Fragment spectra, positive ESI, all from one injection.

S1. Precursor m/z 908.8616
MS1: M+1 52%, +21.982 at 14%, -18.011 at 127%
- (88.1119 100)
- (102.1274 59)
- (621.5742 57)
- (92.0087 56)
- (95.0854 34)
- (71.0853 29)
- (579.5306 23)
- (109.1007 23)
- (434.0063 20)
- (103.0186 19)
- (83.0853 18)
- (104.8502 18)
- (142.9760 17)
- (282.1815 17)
The ion is C57H114NO6+. Class: Glycerolipids. Retention time: 28.3 min. Energy setting: 30.
Peaks: 71.0853 = C5H11+; 83.0853 = C6H11+; 95.0854 = C7H11+; 109.1007 = C8H13+; 282.1815 = C16H26O4+•

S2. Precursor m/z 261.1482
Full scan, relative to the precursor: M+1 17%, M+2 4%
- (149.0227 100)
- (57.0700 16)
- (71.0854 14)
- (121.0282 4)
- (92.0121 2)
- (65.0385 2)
The ion is C16H21O3+. Retention time: 28.5 min. Energy setting: 30.
Peaks: 57.0700 = C4H9+; 71.0854 = C5H11+; 149.0227 = C8H5O3+

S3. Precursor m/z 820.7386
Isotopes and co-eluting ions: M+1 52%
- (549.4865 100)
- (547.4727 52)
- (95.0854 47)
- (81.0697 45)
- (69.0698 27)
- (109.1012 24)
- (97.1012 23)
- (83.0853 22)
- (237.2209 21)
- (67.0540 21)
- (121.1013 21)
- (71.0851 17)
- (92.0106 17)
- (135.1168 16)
[M+NH4]+ of TG 48:2, C51H94O6 (rule-based lipid annotation). Retention time: 28.3 min. Energy setting: 30.
Peaks: 67.0540 = C5H7+; 69.0698 = C5H9+; 71.0851 = C5H11+; 81.0697 = C6H9+; 83.0853 = C6H11+; 95.0854 = C7H11+; 97.1012 = C7H13+; 109.1012 = C8H13+; 121.1013 = C9H13+; 135.1168 = C10H15+; 237.2209 = C16H29O+; 547.4727 = C35H63O4+; 549.4865 = C35H65O4+

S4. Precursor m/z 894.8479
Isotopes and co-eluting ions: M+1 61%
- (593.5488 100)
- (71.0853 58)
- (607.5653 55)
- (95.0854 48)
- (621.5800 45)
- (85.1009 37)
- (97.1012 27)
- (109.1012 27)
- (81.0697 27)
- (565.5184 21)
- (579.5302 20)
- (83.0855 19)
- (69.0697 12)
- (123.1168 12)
The ion is C56H112NO6+. Retention time: 28.3 min. Energy setting: 30.
Peaks: 69.0697 = C5H9+; 71.0853 = C5H11+; 81.0697 = C6H9+; 83.0855 = C6H11+; 85.1009 = C6H13+; 95.0854 = C7H11+; 97.1012 = C7H13+; 109.1012 = C8H13+; 123.1168 = C9H15+; 565.5184 = C36H69O4+; 593.5488 = C38H73O4+; 607.5653 = C39H75O4+; 621.5800 = C40H77O4+

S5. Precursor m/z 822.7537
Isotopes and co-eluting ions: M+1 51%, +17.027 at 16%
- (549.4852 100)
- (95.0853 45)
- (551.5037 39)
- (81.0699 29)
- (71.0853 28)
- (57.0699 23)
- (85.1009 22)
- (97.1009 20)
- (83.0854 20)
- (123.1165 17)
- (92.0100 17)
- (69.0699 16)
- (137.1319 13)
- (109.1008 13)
Lipid: TG 48:1 (C51H96O6, [M+NH4]+). Retention time: 28.3 min. Energy setting: 30.
Peaks: 57.0699 = C4H9+; 69.0699 = C5H9+; 71.0853 = C5H11+; 81.0699 = C6H9+; 83.0854 = C6H11+; 85.1009 = C6H13+; 95.0853 = C7H11+; 97.1009 = C7H13+; 109.1008 = C8H13+; 123.1165 = C9H15+; 137.1319 = C10H17+; 549.4852 = C35H65O4+; 551.5037 = C35H67O4+

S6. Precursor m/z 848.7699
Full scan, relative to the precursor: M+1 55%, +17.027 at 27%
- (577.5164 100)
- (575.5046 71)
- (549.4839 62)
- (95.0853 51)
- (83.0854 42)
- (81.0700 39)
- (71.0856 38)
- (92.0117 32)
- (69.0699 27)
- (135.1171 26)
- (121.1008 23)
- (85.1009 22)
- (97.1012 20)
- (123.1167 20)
Lipid: TG 50:2 (C53H98O6, [M+NH4]+). Sum composition; the individual chains are not resolved. Retention time: 28.4 min. Energy setting: 30.
Peaks: 69.0699 = C5H9+; 71.0856 = C5H11+; 81.0700 = C6H9+; 83.0854 = C6H11+; 85.1009 = C6H13+; 95.0853 = C7H11+; 97.1012 = C7H13+; 121.1008 = C9H13+; 123.1167 = C9H15+; 135.1171 = C10H15+; 577.5164 = C37H69O4+

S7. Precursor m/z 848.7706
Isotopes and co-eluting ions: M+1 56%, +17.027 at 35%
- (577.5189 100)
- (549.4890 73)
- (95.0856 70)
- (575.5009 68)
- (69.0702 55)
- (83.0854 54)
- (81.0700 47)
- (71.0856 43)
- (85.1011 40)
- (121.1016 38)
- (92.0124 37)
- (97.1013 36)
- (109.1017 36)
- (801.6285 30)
The ion is C53H102NO6+. Retention time: 28.3 min. Energy setting: 30.
Peaks: 69.0702 = C5H9+; 71.0856 = C5H11+; 81.0700 = C6H9+; 83.0854 = C6H11+; 85.1011 = C6H13+; 95.0856 = C7H11+; 97.1013 = C7H13+; 109.1017 = C8H13+; 121.1016 = C9H13+; 575.5009 = C37H67O4+; 577.5189 = C37H69O4+

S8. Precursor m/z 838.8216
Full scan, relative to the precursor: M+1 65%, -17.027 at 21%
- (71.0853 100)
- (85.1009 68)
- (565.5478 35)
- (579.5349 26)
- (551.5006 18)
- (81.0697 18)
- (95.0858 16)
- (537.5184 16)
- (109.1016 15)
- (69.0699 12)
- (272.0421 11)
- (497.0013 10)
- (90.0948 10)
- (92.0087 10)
Best ion formula, uncertain: C53H108NO5+. Retention time: 28.4 min. Energy setting: 30.
Peaks: 69.0699 = C5H9+; 71.0853 = C5H11+; 81.0697 = C6H9+; 85.1009 = C6H13+; 95.0858 = C7H11+; 109.1016 = C8H13+

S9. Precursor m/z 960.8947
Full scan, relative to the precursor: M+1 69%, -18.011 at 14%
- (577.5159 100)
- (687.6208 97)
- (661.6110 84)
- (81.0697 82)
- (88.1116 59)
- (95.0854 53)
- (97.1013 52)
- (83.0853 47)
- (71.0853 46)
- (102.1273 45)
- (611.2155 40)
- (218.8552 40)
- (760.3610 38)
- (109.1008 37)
The ion is C61H118NO6+. Retention time: 28.3 min. Energy setting: 30.
Peaks: 71.0853 = C5H11+; 81.0697 = C6H9+; 83.0853 = C6H11+; 95.0854 = C7H11+; 97.1013 = C7H13+; 109.1008 = C8H13+; 577.5159 = C37H69O4+; 661.6110 = C43H81O4+

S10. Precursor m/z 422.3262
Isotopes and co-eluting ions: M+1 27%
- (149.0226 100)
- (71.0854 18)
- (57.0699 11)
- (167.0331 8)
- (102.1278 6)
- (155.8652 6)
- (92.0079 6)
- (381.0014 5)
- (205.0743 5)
Likely formula C25H40O4 ([M+NH4]+, ion C25H44NO4+). Retention time: 28.5 min. Energy setting: 30.
Peaks: 57.0699 = C4H9+; 71.0854 = C5H11+; 149.0226 = C8H5O3+; 167.0331 = C8H7O4+

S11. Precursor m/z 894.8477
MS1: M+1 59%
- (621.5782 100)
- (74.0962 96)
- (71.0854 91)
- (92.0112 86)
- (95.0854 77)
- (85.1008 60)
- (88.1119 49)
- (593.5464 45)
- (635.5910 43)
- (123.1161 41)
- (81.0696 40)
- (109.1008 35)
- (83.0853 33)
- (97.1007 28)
The ion is C56H112NO6+. Retention time: 28.4 min. Energy setting: 30.
Peaks: 71.0854 = C5H11+; 81.0696 = C6H9+; 83.0853 = C6H11+; 85.1008 = C6H13+; 95.0854 = C7H11+; 97.1007 = C7H13+; 109.1008 = C8H13+; 123.1161 = C9H15+; 621.5782 = C40H77O4+

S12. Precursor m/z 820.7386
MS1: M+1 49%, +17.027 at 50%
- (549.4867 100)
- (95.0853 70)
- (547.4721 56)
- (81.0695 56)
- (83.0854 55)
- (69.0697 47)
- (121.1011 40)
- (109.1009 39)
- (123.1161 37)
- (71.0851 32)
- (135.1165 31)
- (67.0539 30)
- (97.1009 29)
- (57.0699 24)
[M+NH4]+ of TG 48:2, C51H94O6 (rule-based lipid annotation). Sum composition; the individual chains are not resolved. Retention time: 28.5 min. Energy setting: 30.
Peaks: 57.0699 = C4H9+; 67.0539 = C5H7+; 69.0697 = C5H9+; 71.0851 = C5H11+; 81.0695 = C6H9+; 83.0854 = C6H11+; 95.0853 = C7H11+; 97.1009 = C7H13+; 109.1009 = C8H13+; 121.1011 = C9H13+; 123.1161 = C9H15+; 135.1165 = C10H15+; 547.4721 = C35H63O4+; 549.4867 = C35H65O4+

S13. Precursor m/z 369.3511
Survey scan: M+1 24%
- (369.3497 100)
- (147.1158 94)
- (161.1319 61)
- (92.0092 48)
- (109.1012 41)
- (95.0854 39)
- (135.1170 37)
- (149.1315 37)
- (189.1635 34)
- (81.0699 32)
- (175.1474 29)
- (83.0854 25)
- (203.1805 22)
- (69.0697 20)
The ion is C27H45+. Retention time: 28.5 min. Energy setting: 30.
Peaks: 69.0697 = C5H9+; 81.0699 = C6H9+; 83.0854 = C6H11+; 95.0854 = C7H11+; 109.1012 = C8H13+; 135.1170 = C10H15+; 147.1158 = C11H15+; 149.1315 = C11H17+; 161.1319 = C12H17+; 175.1474 = C13H19+; 189.1635 = C14H21+; 369.3497 = C27H45+ precursor
Structure candidates, most likely first: Cholestan-3-One, CC(C)CCCC(C)C1CCC2C3CCC4CC(=O)CCC4(C)C3CCC12C as [M+H-H2O]+: 0.18; 5-beta-cholestan-3-beta,6-beta-diol, CC(C)CCCC(C)C1CCC2C3CC(O)C4CC(O)CCC4(C)C3CCC12C as [M+H-2H2O]+: 0.07; 5beta-cholestane-3alpha,7alpha-diol, CC(C)CCCC(C)C1CCC2C3C(O)CC4CC(O)CCC4(C)C3CCC12C as [M+H-2H2O]+: 0.06; 5alpha-Hydroxycholesterol, CC(C)CCCC(C)C1CCC2C3CCC4(O)CC(O)CCC4(C)C3CCC12C as [M+H-2H2O]+: 0.06; CC(C)CCCC(C)C1CCC2C3CCC4CC(O)CC(O)C4(C)C3CCC12C as [M+H-2H2O]+: 0.05; something else: 0.58

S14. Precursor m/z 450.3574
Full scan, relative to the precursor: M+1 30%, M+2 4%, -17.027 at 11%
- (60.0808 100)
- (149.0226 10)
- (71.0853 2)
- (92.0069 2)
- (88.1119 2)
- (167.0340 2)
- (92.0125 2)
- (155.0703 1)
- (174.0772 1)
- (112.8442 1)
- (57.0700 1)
The ion is C27H48NO4+. Retention time: 28.4 min. Energy setting: 30.
Peaks: 60.0808 = C3H10N+; 149.0226 = C8H5O3+

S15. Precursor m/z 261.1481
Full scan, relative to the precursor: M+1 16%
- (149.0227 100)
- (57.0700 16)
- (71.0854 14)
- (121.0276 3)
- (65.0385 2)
The ion is C16H21O3+. Class: Benzene and substituted derivatives. Retention time: 28.4 min. Energy setting: 30.
Peaks: 57.0700 = C4H9+; 71.0854 = C5H11+; 149.0227 = C8H5O3+

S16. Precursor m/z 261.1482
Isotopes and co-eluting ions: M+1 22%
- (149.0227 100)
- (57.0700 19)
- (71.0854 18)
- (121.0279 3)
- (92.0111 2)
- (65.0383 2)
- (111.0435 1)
The ion is C16H21O3+. Retention time: 28.3 min. Energy setting: 30.
Peaks: 57.0700 = C4H9+; 71.0854 = C5H11+; 149.0227 = C8H5O3+

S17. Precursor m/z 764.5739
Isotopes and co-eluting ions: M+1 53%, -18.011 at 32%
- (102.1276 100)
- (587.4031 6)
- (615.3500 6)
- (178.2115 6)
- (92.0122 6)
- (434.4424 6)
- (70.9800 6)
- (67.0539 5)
No annotation. Retention time: 28.3 min. Energy setting: 30.

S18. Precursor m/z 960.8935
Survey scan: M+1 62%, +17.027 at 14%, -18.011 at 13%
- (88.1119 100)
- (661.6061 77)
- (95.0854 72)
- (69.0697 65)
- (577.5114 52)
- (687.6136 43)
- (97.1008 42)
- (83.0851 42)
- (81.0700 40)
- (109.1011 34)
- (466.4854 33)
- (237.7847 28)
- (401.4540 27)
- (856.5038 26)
The ion is C61H118NO6+. Retention time: 28.2 min. Energy setting: 30.
Peaks: 69.0697 = C5H9+; 81.0700 = C6H9+; 83.0851 = C6H11+; 95.0854 = C7H11+; 97.1008 = C7H13+; 109.1011 = C8H13+; 687.6136 = C44H81NO4+•

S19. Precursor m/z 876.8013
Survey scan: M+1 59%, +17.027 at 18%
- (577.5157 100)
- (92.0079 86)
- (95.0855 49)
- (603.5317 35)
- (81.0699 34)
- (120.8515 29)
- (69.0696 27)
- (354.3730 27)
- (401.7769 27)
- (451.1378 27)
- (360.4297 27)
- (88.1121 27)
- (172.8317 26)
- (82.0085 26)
The ion is C55H106NO6+. Retention time: 28.5 min. Energy setting: 30.
Peaks: 69.0696 = C5H9+; 81.0699 = C6H9+; 95.0855 = C7H11+; 354.3730 = C23H48NO+; 577.5157 = C37H69O4+; 603.5317 = C39H71O4+

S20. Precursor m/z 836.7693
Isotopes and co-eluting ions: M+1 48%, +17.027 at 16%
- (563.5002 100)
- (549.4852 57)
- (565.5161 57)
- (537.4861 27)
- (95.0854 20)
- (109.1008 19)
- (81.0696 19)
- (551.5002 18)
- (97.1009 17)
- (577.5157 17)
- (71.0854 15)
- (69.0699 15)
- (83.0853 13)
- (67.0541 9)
Lipid: TG 49:1 (C52H98O6, [M+NH4]+). Retention time: 28.3 min. Energy setting: 30.
Peaks: 67.0541 = C5H7+; 69.0699 = C5H9+; 71.0854 = C5H11+; 81.0696 = C6H9+; 83.0853 = C6H11+; 95.0854 = C7H11+; 97.1009 = C7H13+; 109.1008 = C8H13+; 537.4861 = C34H65O4+; 549.4852 = C35H65O4+; 551.5002 = C35H67O4+; 563.5002 = C36H67O4+; 565.5161 = C36H69O4+; 577.5157 = C37H69O4+

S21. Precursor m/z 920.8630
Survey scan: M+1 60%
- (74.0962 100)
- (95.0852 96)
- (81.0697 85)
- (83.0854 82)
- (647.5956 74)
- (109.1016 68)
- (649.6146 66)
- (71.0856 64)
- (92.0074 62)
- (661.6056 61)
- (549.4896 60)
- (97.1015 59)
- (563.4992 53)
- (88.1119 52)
The ion is C58H114NO6+. Retention time: 28.3 min. Energy setting: 30.
Peaks: 71.0856 = C5H11+; 81.0697 = C6H9+; 83.0854 = C6H11+; 95.0852 = C7H11+; 97.1015 = C7H13+; 109.1016 = C8H13+; 647.5956 = C42H79O4+

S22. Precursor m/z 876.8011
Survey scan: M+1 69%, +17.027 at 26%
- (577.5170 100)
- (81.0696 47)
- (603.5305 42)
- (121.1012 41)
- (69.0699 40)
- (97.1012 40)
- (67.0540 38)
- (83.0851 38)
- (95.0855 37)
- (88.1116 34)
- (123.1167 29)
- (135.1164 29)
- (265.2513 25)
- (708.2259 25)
The ion is C55H106NO6+. Retention time: 28.2 min. Energy setting: 30.
Peaks: 67.0540 = C5H7+; 69.0699 = C5H9+; 81.0696 = C6H9+; 83.0851 = C6H11+; 95.0855 = C7H11+; 97.1012 = C7H13+; 121.1012 = C9H13+; 123.1167 = C9H15+; 135.1164 = C10H15+; 265.2513 = C18H33O+; 577.5170 = C37H69O4+

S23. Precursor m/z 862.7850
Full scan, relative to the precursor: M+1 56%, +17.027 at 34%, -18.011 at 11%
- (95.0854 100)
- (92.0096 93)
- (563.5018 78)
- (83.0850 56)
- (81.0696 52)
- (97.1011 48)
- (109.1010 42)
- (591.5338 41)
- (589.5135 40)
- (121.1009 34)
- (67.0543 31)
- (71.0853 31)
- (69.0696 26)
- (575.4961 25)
Likely formula C54H100O6 ([M+NH4]+, ion C54H104NO6+). Retention time: 28.4 min. Energy setting: 30.
Peaks: 67.0543 = C5H7+; 69.0696 = C5H9+; 71.0853 = C5H11+; 81.0696 = C6H9+; 83.0850 = C6H11+; 95.0854 = C7H11+; 97.1011 = C7H13+; 109.1010 = C8H13+; 121.1009 = C9H13+; 563.5018 = C36H67O4+; 591.5338 = C38H71O4+

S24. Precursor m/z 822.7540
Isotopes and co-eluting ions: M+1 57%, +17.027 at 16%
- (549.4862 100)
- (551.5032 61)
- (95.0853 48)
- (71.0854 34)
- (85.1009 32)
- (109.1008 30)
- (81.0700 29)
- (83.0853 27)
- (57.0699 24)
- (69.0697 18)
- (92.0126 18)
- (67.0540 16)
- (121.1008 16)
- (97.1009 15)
triacylglycerol; TG 48:1; C51H96O6; [M+NH4]+. Only the total of carbons and double bonds is known. Retention time: 28.4 min. Energy setting: 30.
Peaks: 57.0699 = C4H9+; 67.0540 = C5H7+; 69.0697 = C5H9+; 71.0854 = C5H11+; 81.0700 = C6H9+; 83.0853 = C6H11+; 85.1009 = C6H13+; 95.0853 = C7H11+; 97.1009 = C7H13+; 109.1008 = C8H13+; 121.1008 = C9H13+; 549.4862 = C35H65O4+; 551.5032 = C35H67O4+

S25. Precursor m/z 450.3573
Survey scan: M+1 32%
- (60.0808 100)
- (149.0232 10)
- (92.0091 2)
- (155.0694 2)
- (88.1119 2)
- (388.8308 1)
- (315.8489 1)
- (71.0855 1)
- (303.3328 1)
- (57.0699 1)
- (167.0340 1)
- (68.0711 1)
The ion is C27H48NO4+. Retention time: 28.3 min. Energy setting: 30.
Peaks: 60.0808 = C3H10N+; 149.0232 = C8H5O3+

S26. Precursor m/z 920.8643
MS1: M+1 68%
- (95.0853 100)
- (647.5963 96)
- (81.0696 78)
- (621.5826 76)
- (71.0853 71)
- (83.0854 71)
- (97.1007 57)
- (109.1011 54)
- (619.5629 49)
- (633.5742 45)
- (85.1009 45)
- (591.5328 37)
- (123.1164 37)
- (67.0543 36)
The ion is C58H114NO6+. Class: Glycerolipids. Retention time: 28.2 min. Energy setting: 30.
Peaks: 67.0543 = C5H7+; 71.0853 = C5H11+; 81.0696 = C6H9+; 83.0854 = C6H11+; 85.1009 = C6H13+; 95.0853 = C7H11+; 97.1007 = C7H13+; 109.1011 = C8H13+; 123.1164 = C9H15+; 591.5328 = C38H71O4+; 619.5629 = C40H75O4+; 647.5963 = C42H79O4+

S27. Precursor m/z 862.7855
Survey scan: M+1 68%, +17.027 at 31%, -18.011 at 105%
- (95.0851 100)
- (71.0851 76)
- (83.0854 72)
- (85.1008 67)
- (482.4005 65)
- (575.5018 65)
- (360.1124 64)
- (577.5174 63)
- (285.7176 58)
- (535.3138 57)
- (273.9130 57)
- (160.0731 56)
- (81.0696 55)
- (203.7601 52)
[M+NH4]+ of TG 51:2, C54H100O6 (rule-based lipid annotation). Retention time: 28.5 min. Energy setting: 30.
Peaks: 71.0851 = C5H11+; 81.0696 = C6H9+; 83.0854 = C6H11+; 85.1008 = C6H13+; 95.0851 = C7H11+; 575.5018 = C37H67O4+; 577.5174 = C37H69O4+

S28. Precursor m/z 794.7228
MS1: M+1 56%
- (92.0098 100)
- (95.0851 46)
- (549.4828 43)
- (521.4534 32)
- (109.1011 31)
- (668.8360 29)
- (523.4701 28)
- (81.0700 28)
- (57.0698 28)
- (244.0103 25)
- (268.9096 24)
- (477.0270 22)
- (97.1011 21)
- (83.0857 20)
Level 3: TG 46:1 | C49H92O6 | [M+NH4]+. Only the total of carbons and double bonds is known. Retention time: 28.3 min. Energy setting: 30.
Peaks: 57.0698 = C4H9+; 81.0700 = C6H9+; 83.0857 = C6H11+; 95.0851 = C7H11+; 97.1011 = C7H13+; 109.1011 = C8H13+; 521.4534 = C33H61O4+; 523.4701 = C33H63O4+

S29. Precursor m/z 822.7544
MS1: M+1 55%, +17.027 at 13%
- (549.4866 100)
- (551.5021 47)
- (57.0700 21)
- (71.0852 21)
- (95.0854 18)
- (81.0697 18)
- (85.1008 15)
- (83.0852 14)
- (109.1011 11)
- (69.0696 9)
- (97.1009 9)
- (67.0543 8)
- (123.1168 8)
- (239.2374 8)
[M+NH4]+ of TG 48:1, C51H96O6 (rule-based lipid annotation). Retention time: 28.5 min. Energy setting: 30.
Peaks: 57.0700 = C4H9+; 67.0543 = C5H7+; 69.0696 = C5H9+; 71.0852 = C5H11+; 81.0697 = C6H9+; 83.0852 = C6H11+; 85.1008 = C6H13+; 95.0854 = C7H11+; 97.1009 = C7H13+; 109.1011 = C8H13+; 123.1168 = C9H15+; 549.4866 = C35H65O4+; 551.5021 = C35H67O4+

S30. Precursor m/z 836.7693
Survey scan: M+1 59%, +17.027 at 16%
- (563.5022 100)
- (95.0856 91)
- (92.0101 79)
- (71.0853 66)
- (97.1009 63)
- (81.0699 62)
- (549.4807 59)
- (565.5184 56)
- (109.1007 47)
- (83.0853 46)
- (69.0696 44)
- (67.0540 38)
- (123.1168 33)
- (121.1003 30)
The ion is C52H102NO6+. Retention time: 28.4 min. Energy setting: 30.
Peaks: 67.0540 = C5H7+; 69.0696 = C5H9+; 71.0853 = C5H11+; 81.0699 = C6H9+; 83.0853 = C6H11+; 95.0856 = C7H11+; 97.1009 = C7H13+; 109.1007 = C8H13+; 121.1003 = C9H13+; 123.1168 = C9H15+; 563.5022 = C36H67O4+; 565.5184 = C36H69O4+

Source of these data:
Organism or sample type: Mus musculus
Mass spectrometer: Thermo Q Exactive Orbitrap
Run details: genotype: wild type; treatment: branched-chain fatty acid mix (iso-FA 16:0, iso-FA 17:0, anteiso-FA 17:0); dose: 100 uM; strain: 3T3-L1; time: 96 h; material: differentiated adipocytes (cultured cells)
Data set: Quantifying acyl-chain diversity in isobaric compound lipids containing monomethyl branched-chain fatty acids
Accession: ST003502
